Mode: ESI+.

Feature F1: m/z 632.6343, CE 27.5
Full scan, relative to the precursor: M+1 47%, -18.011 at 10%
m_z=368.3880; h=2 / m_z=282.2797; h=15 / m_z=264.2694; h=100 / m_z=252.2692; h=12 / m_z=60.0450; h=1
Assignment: [M+H-H2O]+ of Cer 18:1;O2/24:0, C42H83NO3 (rule-based lipid annotation). Double-bond positions are not determined. Observed at 18.0 min.
Peak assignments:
- 282.2797: C18H36NO+
- 264.2694: C18H34N+
- 252.2692: C17H34N+

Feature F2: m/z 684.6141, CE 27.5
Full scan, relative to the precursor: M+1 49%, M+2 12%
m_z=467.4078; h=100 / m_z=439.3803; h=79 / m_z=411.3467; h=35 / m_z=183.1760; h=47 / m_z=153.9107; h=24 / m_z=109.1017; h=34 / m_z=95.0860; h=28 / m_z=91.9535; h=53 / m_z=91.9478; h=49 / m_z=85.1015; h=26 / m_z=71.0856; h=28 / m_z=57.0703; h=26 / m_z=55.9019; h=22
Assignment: [M+NH4]+ of TG 38:0, C41H78O6 (rule-based lipid annotation). Observed at 18.0 min.
Peak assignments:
- 467.4078: C29H55O4+
- 439.3803: C27H51O4+
- 411.3467: C25H47O4+
- 183.1760: C12H23O+
- 109.1017: C8H13+
- 95.0860: C7H11+
- 85.1015: C6H13+
- 71.0856: C5H11+
- 57.0703: C4H9+

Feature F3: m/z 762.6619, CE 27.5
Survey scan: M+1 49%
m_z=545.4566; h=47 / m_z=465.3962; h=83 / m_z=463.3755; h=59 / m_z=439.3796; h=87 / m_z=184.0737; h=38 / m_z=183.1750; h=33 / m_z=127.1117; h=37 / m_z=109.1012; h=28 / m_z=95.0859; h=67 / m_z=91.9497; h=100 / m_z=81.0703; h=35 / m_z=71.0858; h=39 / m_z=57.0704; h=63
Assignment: Lipid: TG 44:3 (C47H84O6, [M+NH4]+). Sum composition; the individual chains are not resolved. Observed at 18.0 min.
Peak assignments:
- 545.4566: C35H61O4+
- 465.3962: C29H53O4+
- 439.3796: C27H51O4+
- 183.1750: C12H23O+
- 127.1117: C8H15O+
- 109.1012: C8H13+
- 95.0859: C7H11+
- 81.0703: C6H9+
- 71.0858: C5H11+
- 57.0704: C4H9+

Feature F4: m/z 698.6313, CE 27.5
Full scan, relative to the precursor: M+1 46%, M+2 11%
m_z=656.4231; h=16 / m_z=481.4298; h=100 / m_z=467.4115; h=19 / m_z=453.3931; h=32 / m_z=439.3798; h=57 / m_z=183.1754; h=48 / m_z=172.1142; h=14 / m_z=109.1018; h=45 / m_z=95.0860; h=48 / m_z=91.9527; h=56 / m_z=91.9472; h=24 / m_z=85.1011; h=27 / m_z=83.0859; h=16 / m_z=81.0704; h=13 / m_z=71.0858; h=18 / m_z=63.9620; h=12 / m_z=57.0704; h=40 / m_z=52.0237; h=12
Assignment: Level 3: TG 39:0 | C42H80O6 | [M+NH4]+. Only the total of carbons and double bonds is known. Observed at 18.2 min.
Peak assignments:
- 481.4298: C30H57O4+
- 467.4115: C29H55O4+
- 453.3931: C28H53O4+
- 439.3798: C27H51O4+
- 183.1754: C12H23O+
- 109.1018: C8H13+
- 95.0860: C7H11+
- 85.1011: C6H13+
- 83.0859: C6H11+
- 81.0704: C6H9+
- 71.0858: C5H11+
- 57.0704: C4H9+

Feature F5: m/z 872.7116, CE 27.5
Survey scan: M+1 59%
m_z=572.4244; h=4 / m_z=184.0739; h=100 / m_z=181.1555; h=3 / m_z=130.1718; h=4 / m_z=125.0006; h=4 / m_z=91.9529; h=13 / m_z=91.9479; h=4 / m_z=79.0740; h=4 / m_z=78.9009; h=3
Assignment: [M+H]+ of PC 42:1, C50H98NO8P (rule-based lipid annotation). Sum composition; the individual chains are not resolved. Observed at 18.2 min.
Peak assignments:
- 184.0739: C5H15NO4P+

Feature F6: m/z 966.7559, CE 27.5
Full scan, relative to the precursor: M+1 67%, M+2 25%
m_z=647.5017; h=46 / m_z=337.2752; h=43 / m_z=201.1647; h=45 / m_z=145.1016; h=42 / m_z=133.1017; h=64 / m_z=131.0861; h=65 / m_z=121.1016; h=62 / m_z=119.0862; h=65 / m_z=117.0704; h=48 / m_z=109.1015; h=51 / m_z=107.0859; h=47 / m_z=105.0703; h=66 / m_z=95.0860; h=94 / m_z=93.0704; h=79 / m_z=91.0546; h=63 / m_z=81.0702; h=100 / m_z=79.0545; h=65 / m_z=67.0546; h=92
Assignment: C63H100NO6+; most likely C63H96O6 as [M+NH4]+. No structure assigned. Observed at 18.6 min.
Peak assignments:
- 647.5017: C43H67O4+
- 337.2752: C21H37O3+
- 201.1647: C15H21+
- 145.1016: C11H13+
- 133.1017: C10H13+
- 131.0861: C10H11+
- 121.1016: C9H13+
- 119.0862: C9H11+
- 117.0704: C9H9+
- 109.1015: C8H13+
- 107.0859: C8H11+
- 105.0703: C8H9+
- 95.0860: C7H11+
- 93.0704: C7H9+
- 91.0546: C7H7+
- 81.0702: C6H9+
- 79.0545: C6H7+
- 67.0546: C5H7+

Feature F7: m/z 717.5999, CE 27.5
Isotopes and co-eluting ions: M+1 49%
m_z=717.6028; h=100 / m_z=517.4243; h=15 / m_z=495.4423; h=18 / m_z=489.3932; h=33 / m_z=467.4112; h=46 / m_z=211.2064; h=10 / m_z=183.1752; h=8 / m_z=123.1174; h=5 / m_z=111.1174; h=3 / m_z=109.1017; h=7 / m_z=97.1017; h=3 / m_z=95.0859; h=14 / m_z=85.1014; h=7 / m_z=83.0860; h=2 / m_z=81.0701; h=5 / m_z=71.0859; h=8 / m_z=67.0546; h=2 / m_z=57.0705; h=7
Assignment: C43H82NaO6+; most likely C43H82O6 as [M+Na]+. No structure assigned. Likely class: Glycerolipids. Observed at 18.6 min.
Peak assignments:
- 717.6028: precursor
- 517.4243: C31H58NaO4+
- 489.3932: C29H54NaO4+
- 211.2064: C14H27O+
- 183.1752: C12H23O+
- 123.1174: C9H15+
- 111.1174: C8H15+
- 109.1017: C8H13+
- 97.1017: C7H13+
- 95.0859: C7H11+
- 85.1014: C6H13+
- 83.0860: C6H11+
- 81.0701: C6H9+
- 71.0859: C5H11+
- 67.0546: C5H7+
- 57.0705: C4H9+

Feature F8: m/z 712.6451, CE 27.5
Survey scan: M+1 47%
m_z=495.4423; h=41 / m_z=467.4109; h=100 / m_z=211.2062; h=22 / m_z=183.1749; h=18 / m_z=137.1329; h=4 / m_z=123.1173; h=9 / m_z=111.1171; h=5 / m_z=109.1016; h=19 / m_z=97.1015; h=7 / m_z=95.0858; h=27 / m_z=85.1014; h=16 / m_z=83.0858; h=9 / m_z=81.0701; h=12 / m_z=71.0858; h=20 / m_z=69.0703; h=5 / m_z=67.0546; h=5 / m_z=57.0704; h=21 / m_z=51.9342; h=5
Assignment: Lipid: TG 40:0 (C43H82O6, [M+NH4]+). Sum composition; the individual chains are not resolved. Observed at 18.6 min.
Peak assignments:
- 495.4423: C31H59O4+
- 467.4109: C29H55O4+
- 211.2062: C14H27O+
- 183.1749: C12H23O+
- 137.1329: C10H17+
- 123.1173: C9H15+
- 111.1171: C8H15+
- 109.1016: C8H13+
- 97.1015: C7H13+
- 95.0858: C7H11+
- 85.1014: C6H13+
- 83.0858: C6H11+
- 81.0701: C6H9+
- 71.0858: C5H11+
- 69.0703: C5H9+
- 67.0546: C5H7+
- 57.0704: C4H9+

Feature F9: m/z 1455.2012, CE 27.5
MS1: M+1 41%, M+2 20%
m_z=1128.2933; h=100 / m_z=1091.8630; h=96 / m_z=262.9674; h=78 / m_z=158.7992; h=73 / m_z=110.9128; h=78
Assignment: Unknown. Observed at 18.7 min.

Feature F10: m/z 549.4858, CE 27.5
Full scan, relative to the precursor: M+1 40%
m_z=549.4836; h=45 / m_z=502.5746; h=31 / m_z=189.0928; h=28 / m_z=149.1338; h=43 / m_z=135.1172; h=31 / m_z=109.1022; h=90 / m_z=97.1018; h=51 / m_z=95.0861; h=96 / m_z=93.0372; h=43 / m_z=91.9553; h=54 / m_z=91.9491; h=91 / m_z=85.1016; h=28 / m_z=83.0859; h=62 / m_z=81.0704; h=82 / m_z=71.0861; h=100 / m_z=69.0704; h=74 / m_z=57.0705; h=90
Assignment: C35H65O4+; most likely C35H66O5 as [M+H-H2O]+. No structure assigned. Likely class: Glycerolipids. Observed at 18.7 min.
Peak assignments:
- 549.4836: precursor
- 189.0928: C12H13O2+
- 149.1338: C11H17+
- 135.1172: C10H15+
- 109.1022: C8H13+
- 97.1018: C7H13+
- 95.0861: C7H11+
- 85.1016: C6H13+
- 83.0859: C6H11+
- 81.0704: C6H9+
- 71.0861: C5H11+
- 69.0704: C5H9+
- 57.0705: C4H9+

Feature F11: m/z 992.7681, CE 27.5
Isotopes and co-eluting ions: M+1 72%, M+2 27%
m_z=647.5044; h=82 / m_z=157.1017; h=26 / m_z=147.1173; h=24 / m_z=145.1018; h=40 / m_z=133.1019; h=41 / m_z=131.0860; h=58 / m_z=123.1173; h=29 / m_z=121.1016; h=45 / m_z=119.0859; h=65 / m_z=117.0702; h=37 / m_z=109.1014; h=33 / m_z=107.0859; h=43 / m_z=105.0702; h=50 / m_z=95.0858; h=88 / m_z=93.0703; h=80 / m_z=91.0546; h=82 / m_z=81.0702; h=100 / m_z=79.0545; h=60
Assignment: [M+NH4]+ of TG 62:14, C65H98O6 (rule-based lipid annotation). Observed at 18.9 min.
Peak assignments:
- 647.5044: C43H67O4+
- 157.1017: C12H13+
- 147.1173: C11H15+
- 145.1018: C11H13+
- 133.1019: C10H13+
- 131.0860: C10H11+
- 123.1173: C9H15+
- 121.1016: C9H13+
- 119.0859: C9H11+
- 117.0702: C9H9+
- 109.1014: C8H13+
- 107.0859: C8H11+
- 105.0702: C8H9+
- 95.0858: C7H11+
- 93.0703: C7H9+
- 91.0546: C7H7+
- 81.0702: C6H9+
- 79.0545: C6H7+

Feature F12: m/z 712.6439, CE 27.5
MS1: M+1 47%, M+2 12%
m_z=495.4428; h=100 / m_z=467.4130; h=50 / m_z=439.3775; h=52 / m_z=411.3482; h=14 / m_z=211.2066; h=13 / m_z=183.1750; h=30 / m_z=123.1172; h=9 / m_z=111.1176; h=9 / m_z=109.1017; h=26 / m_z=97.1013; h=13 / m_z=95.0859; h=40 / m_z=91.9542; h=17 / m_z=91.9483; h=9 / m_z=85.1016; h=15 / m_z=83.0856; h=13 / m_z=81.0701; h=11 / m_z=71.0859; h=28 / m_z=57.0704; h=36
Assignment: triacylglycerol; TG 40:0; C43H82O6; [M+NH4]+. Observed at 18.9 min.
Peak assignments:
- 495.4428: C31H59O4+
- 467.4130: C29H55O4+
- 439.3775: C27H51O4+
- 411.3482: C25H47O4+
- 211.2066: C14H27O+
- 183.1750: C12H23O+
- 123.1172: C9H15+
- 111.1176: C8H15+
- 109.1017: C8H13+
- 97.1013: C7H13+
- 95.0859: C7H11+
- 85.1016: C6H13+
- 83.0856: C6H11+
- 81.0701: C6H9+
- 71.0859: C5H11+
- 57.0704: C4H9+

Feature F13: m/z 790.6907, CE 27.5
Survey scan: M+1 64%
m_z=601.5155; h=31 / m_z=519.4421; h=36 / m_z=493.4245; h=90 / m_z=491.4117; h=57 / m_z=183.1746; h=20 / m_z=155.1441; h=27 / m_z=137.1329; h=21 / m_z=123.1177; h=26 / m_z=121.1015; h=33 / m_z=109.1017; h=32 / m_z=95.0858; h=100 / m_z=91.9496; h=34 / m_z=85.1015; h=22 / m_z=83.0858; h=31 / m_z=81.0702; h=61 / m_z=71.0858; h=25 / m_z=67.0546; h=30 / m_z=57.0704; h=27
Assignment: triacylglycerol; TG 46:3; C49H88O6; [M+NH4]+. Sum composition; the individual chains are not resolved. Observed at 19.0 min.
Peak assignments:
- 519.4421: C33H59O4+
- 493.4245: C31H57O4+
- 491.4117: C31H55O4+
- 183.1746: C12H23O+
- 155.1441: C10H19O+
- 137.1329: C10H17+
- 123.1177: C9H15+
- 121.1015: C9H13+
- 109.1017: C8H13+
- 95.0858: C7H11+
- 85.1015: C6H13+
- 83.0858: C6H11+
- 81.0702: C6H9+
- 71.0858: C5H11+
- 67.0546: C5H7+
- 57.0704: C4H9+

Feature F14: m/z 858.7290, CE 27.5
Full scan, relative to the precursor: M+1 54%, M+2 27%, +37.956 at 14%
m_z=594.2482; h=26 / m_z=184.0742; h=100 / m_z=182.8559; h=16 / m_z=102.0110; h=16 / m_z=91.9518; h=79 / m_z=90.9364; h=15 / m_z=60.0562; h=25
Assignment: Lipid: PC O-42:1 (C50H100NO7P, [M+H]+). Sum composition; the individual chains are not resolved. Observed at 19.0 min.
Peak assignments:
- 184.0742: C5H15NO4P+

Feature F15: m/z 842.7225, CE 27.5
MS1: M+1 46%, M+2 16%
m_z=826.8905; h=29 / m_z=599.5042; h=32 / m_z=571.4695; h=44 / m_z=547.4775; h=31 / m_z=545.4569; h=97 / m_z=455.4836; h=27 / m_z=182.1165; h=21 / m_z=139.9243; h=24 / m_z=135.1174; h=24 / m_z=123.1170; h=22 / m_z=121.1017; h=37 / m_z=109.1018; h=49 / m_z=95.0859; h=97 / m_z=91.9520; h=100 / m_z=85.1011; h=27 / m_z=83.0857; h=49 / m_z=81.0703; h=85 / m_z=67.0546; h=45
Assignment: Level 3: TG 50:5 | C53H92O6 | [M+NH4]+. Sum composition; the individual chains are not resolved. Observed at 19.1 min.
Peak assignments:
- 599.5042: C39H67O4+
- 547.4775: C35H63O4+
- 545.4569: C35H61O4+
- 455.4836: C30H63O2+
- 135.1174: C10H15+
- 123.1170: C9H15+
- 121.1017: C9H13+
- 109.1018: C8H13+
- 95.0859: C7H11+
- 85.1011: C6H13+
- 83.0857: C6H11+
- 81.0703: C6H9+
- 67.0546: C5H7+

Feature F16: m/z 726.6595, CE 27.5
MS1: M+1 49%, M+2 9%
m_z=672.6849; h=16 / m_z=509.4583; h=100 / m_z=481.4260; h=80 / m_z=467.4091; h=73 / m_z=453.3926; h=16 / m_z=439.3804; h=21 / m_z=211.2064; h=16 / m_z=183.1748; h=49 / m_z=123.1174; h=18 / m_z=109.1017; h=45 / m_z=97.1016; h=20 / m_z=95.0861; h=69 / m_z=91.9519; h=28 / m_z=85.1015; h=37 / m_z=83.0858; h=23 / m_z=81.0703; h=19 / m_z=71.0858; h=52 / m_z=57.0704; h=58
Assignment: Lipid: TG 41:0 (C44H84O6, [M+NH4]+). Sum composition; the individual chains are not resolved. Observed at 19.1 min.
Peak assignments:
- 509.4583: C32H61O4+
- 481.4260: C30H57O4+
- 467.4091: C29H55O4+
- 453.3926: C28H53O4+
- 439.3804: C27H51O4+
- 211.2064: C14H27O+
- 183.1748: C12H23O+
- 123.1174: C9H15+
- 109.1017: C8H13+
- 97.1016: C7H13+
- 95.0861: C7H11+
- 85.1015: C6H13+
- 83.0858: C6H11+
- 81.0703: C6H9+
- 71.0858: C5H11+
- 57.0704: C4H9+

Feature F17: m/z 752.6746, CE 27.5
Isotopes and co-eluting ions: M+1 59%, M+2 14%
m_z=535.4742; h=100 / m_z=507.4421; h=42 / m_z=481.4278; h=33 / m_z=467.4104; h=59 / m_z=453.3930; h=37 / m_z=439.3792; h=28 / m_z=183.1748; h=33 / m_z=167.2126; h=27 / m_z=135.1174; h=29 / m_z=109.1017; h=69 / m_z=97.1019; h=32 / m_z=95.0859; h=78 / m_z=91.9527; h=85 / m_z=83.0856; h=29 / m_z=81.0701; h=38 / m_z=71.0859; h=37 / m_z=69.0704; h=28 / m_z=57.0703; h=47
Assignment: Lipid: TG 43:1 (C46H86O6, [M+NH4]+). Sum composition; the individual chains are not resolved. Observed at 19.1 min.
Peak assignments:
- 535.4742: C34H63O4+
- 507.4421: C32H59O4+
- 481.4278: C30H57O4+
- 467.4104: C29H55O4+
- 453.3930: C28H53O4+
- 439.3792: C27H51O4+
- 183.1748: C12H23O+
- 135.1174: C10H15+
- 109.1017: C8H13+
- 97.1019: C7H13+
- 95.0859: C7H11+
- 83.0856: C6H11+
- 81.0701: C6H9+
- 71.0859: C5H11+
- 69.0704: C5H9+
- 57.0703: C4H9+

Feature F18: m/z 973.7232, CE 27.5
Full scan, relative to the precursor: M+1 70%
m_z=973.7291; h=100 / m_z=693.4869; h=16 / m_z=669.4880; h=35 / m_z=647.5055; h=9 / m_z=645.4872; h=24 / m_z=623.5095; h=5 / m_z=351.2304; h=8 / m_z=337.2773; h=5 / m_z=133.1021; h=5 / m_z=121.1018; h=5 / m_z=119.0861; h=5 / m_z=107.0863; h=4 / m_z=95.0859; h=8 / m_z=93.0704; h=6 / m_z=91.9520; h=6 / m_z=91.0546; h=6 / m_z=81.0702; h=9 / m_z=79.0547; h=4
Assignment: C63H98NaO6+; most likely C63H98O6 as [M+Na]+. No structure assigned. Likely class: Glycerolipids. Observed at 19.2 min.
Peak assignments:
- 973.7291: precursor
- 623.5095: C41H67O4+
- 351.2304: C22H32NaO2+
- 133.1021: C10H13+
- 121.1018: C9H13+
- 119.0861: C9H11+
- 107.0863: C8H11+
- 95.0859: C7H11+
- 93.0704: C7H9+
- 91.0546: C7H7+
- 81.0702: C6H9+
- 79.0547: C6H7+

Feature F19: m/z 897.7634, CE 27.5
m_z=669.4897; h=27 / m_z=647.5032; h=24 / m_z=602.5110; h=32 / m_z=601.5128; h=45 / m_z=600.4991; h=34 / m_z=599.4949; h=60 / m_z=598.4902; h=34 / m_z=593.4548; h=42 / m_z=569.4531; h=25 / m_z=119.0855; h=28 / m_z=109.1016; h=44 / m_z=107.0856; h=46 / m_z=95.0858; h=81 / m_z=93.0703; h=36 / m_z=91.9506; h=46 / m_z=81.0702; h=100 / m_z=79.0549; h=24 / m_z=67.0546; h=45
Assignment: Ion formula C56H101N2O6+; adduct and structure open. Another ion of the same compound would help confirm this. Observed at 19.3 min.
Peak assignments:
- 647.5032: C38H67N2O6+
- 601.5128: C34H69N2O6+
- 600.4991: C38H66NO4+
- 599.4949: C38H65NO4+•
- 593.4548: C34H61N2O6+
- 569.4531: C32H61N2O6+
- 119.0855: C9H11+
- 109.1016: C8H13+
- 107.0856: C8H11+
- 95.0858: C7H11+
- 93.0703: C7H9+
- 81.0702: C6H9+
- 79.0549: C6H7+
- 67.0546: C5H7+

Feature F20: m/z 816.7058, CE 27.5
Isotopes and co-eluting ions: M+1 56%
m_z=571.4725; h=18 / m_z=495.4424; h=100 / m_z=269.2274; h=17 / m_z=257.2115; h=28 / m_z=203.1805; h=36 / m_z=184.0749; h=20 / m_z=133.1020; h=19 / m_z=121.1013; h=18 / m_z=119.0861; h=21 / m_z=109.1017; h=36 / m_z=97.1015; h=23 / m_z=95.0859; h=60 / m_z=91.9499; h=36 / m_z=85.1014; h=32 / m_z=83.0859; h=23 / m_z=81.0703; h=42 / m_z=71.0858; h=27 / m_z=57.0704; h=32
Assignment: [M+NH4]+ of TG 48:4, C51H90O6 (rule-based lipid annotation). Observed at 19.4 min.
Peak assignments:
- 571.4725: C37H63O4+
- 495.4424: C31H59O4+
- 269.2274: C20H29+
- 257.2115: C15H29O3+
- 203.1805: C15H23+
- 133.1020: C10H13+
- 121.1013: C9H13+
- 119.0861: C9H11+
- 109.1017: C8H13+
- 97.1015: C7H13+
- 95.0859: C7H11+
- 85.1014: C6H13+
- 83.0859: C6H11+
- 81.0703: C6H9+
- 71.0858: C5H11+
- 57.0704: C4H9+

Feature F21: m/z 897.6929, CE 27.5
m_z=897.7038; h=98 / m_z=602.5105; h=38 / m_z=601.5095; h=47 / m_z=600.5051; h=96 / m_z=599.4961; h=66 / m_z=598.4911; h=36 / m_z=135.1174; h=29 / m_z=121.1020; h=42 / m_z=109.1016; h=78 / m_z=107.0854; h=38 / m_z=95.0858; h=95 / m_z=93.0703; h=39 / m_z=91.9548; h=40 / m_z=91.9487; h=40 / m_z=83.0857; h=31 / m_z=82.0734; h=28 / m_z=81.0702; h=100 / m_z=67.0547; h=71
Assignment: Ion formula probably C57H94NaO6+. Observed at 19.4 min.
Peak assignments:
- 897.7038: precursor
- 602.5105: C42H66O2+•
- 598.4911: C37H67NaO4+•
- 135.1174: C10H15+
- 121.1020: C9H13+
- 109.1016: C8H13+
- 107.0854: C8H11+
- 95.0858: C7H11+
- 93.0703: C7H9+
- 83.0857: C6H11+
- 81.0702: C6H9+
- 67.0547: C5H7+

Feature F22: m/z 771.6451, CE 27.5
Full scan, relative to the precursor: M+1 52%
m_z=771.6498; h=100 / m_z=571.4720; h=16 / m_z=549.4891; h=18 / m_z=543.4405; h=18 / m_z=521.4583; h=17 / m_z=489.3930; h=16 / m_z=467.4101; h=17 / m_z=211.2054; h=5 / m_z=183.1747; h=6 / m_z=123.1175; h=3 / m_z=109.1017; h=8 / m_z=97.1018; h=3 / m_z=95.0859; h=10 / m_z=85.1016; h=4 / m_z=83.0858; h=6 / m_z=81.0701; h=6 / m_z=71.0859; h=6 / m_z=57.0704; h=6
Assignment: C47H88NaO6+; most likely C47H88O6 as [M+Na]+. No structure assigned. Observed at 19.4 min.
Peak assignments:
- 771.6498: precursor
- 571.4720: C35H64NaO4+
- 543.4405: C33H60NaO4+
- 211.2054: C14H27O+
- 183.1747: C12H23O+
- 123.1175: C9H15+
- 109.1017: C8H13+
- 97.1018: C7H13+
- 95.0859: C7H11+
- 85.1016: C6H13+
- 83.0858: C6H11+
- 81.0701: C6H9+
- 71.0859: C5H11+
- 57.0704: C4H9+

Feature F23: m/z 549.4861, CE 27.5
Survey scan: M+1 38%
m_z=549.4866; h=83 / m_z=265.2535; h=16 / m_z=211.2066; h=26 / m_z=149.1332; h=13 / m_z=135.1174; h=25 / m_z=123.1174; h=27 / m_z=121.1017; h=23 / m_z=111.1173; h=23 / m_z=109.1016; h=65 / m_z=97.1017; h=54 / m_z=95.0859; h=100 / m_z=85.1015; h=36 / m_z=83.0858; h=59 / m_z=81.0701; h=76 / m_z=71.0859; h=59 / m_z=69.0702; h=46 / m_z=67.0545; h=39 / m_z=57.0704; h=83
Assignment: C35H65O4+; most likely C35H66O5 as [M+H-H2O]+. No structure assigned. Likely class: Glycerolipids. Observed at 19.4 min.
Peak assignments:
- 549.4866: precursor
- 265.2535: C18H33O+
- 211.2066: C14H27O+
- 149.1332: C11H17+
- 135.1174: C10H15+
- 123.1174: C9H15+
- 121.1017: C9H13+
- 111.1173: C8H15+
- 109.1016: C8H13+
- 97.1017: C7H13+
- 95.0859: C7H11+
- 85.1015: C6H13+
- 83.0858: C6H11+
- 81.0701: C6H9+
- 71.0859: C5H11+
- 69.0702: C5H9+
- 67.0545: C5H7+
- 57.0704: C4H9+

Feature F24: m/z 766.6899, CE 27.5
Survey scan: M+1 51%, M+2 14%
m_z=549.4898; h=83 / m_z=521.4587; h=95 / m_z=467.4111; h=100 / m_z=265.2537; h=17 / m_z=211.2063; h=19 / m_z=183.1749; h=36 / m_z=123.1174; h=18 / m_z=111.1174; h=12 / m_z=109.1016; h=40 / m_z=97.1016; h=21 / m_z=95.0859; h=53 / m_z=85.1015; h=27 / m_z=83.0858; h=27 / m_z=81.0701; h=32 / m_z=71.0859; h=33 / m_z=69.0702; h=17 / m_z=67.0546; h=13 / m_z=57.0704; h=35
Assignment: Lipid: TG 44:1 (C47H88O6, [M+NH4]+). Sum composition; the individual chains are not resolved. Observed at 19.5 min.
Peak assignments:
- 549.4898: C35H65O4+
- 521.4587: C33H61O4+
- 467.4111: C29H55O4+
- 265.2537: C18H33O+
- 211.2063: C14H27O+
- 183.1749: C12H23O+
- 123.1174: C9H15+
- 111.1174: C8H15+
- 109.1016: C8H13+
- 97.1016: C7H13+
- 95.0859: C7H11+
- 85.1015: C6H13+
- 83.0858: C6H11+
- 81.0701: C6H9+
- 71.0859: C5H11+
- 69.0702: C5H9+
- 67.0546: C5H7+
- 57.0704: C4H9+

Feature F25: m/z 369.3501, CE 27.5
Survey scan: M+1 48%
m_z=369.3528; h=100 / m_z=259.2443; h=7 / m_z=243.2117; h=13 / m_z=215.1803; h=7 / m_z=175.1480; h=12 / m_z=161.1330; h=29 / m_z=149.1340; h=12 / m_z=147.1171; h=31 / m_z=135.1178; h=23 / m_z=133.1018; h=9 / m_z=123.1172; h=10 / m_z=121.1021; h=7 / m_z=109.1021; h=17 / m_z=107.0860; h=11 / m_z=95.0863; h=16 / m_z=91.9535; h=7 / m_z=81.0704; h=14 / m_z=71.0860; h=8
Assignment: Ion formula C27H45+; adduct and structure open. Observed at 19.5 min.
Peak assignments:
- 369.3528: precursor
- 259.2443: C19H31+
- 243.2117: C18H27+
- 215.1803: C16H23+
- 175.1480: C13H19+
- 161.1330: C12H17+
- 149.1340: C11H17+
- 147.1171: C11H15+
- 135.1178: C10H15+
- 133.1018: C10H13+
- 123.1172: C9H15+
- 121.1021: C9H13+
- 109.1021: C8H13+
- 107.0860: C8H11+
- 95.0863: C7H11+
- 81.0704: C6H9+
- 71.0860: C5H11+

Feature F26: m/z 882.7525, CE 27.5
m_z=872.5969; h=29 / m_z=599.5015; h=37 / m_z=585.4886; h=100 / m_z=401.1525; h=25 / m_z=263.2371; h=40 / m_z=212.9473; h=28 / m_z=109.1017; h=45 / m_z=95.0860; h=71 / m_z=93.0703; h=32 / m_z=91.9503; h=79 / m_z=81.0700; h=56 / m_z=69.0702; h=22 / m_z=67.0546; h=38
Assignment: [M+NH4]+ of TG 53:6, C56H96O6 (rule-based lipid annotation). Observed at 19.6 min.
Peak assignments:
- 599.5015: C39H67O4+
- 585.4886: C38H65O4+
- 263.2371: C18H31O+
- 109.1017: C8H13+
- 95.0860: C7H11+
- 93.0703: C7H9+
- 81.0700: C6H9+
- 69.0702: C5H9+
- 67.0546: C5H7+

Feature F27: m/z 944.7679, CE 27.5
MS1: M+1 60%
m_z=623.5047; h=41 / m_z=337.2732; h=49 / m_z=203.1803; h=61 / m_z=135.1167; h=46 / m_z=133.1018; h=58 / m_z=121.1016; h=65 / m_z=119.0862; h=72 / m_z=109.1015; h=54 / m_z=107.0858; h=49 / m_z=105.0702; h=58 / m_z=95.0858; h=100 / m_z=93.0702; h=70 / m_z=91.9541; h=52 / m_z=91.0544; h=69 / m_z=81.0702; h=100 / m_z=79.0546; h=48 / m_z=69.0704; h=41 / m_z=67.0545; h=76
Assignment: C61H102NO6+; most likely C61H98O6 as [M+NH4]+. No structure assigned. Observed at 19.7 min.
Peak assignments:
- 623.5047: C41H67O4+
- 337.2732: C21H37O3+
- 203.1803: C15H23+
- 135.1167: C10H15+
- 133.1018: C10H13+
- 121.1016: C9H13+
- 119.0862: C9H11+
- 109.1015: C8H13+
- 107.0858: C8H11+
- 105.0702: C8H9+
- 95.0858: C7H11+
- 93.0702: C7H9+
- 91.0544: C7H7+
- 81.0702: C6H9+
- 79.0546: C6H7+
- 69.0704: C5H9+
- 67.0545: C5H7+

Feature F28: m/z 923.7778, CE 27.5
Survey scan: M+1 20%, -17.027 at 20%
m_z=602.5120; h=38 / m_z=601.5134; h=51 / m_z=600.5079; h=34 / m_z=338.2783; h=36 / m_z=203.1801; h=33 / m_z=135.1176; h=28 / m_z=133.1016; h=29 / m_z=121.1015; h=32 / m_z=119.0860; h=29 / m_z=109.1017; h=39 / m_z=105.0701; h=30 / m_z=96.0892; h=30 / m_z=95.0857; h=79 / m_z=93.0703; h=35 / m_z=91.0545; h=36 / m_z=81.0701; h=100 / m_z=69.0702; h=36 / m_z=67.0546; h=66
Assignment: Ion formula C58H103N2O6+; adduct and structure open. Another ion of the same compound would help confirm this. Observed at 19.7 min.
Peak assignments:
- 602.5120: C38H68NO4+
- 601.5134: C34H69N2O6+
- 203.1801: C15H23+
- 135.1176: C10H15+
- 133.1016: C10H13+
- 121.1015: C9H13+
- 119.0860: C9H11+
- 109.1017: C8H13+
- 105.0701: C8H9+
- 95.0857: C7H11+
- 93.0703: C7H9+
- 91.0545: C7H7+
- 81.0701: C6H9+
- 69.0702: C5H9+
- 67.0546: C5H7+

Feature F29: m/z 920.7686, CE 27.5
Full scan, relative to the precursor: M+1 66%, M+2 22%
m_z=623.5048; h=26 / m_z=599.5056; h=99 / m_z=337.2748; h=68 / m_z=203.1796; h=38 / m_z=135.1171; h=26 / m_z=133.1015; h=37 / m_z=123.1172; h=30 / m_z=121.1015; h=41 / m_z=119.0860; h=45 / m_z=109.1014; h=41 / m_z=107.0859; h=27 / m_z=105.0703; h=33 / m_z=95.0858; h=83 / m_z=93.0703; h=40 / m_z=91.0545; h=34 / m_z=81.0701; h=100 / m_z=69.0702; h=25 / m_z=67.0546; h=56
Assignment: [M+NH4]+ of TG 56:8, C59H98O6 (rule-based lipid annotation). Observed at 19.7 min.
Peak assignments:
- 623.5048: C41H67O4+
- 599.5056: C39H67O4+
- 337.2748: C21H37O3+
- 203.1796: C15H23+
- 135.1171: C10H15+
- 133.1015: C10H13+
- 123.1172: C9H15+
- 121.1015: C9H13+
- 119.0860: C9H11+
- 109.1014: C8H13+
- 107.0859: C8H11+
- 105.0703: C8H9+
- 95.0858: C7H11+
- 93.0703: C7H9+
- 91.0545: C7H7+
- 81.0701: C6H9+
- 69.0702: C5H9+
- 67.0546: C5H7+

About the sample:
Instrument: Thermo Q Exactive Orbitrap
Study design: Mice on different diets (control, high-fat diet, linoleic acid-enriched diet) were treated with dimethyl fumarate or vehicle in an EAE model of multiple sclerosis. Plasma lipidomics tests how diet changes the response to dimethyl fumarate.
Run type: pooled QC
This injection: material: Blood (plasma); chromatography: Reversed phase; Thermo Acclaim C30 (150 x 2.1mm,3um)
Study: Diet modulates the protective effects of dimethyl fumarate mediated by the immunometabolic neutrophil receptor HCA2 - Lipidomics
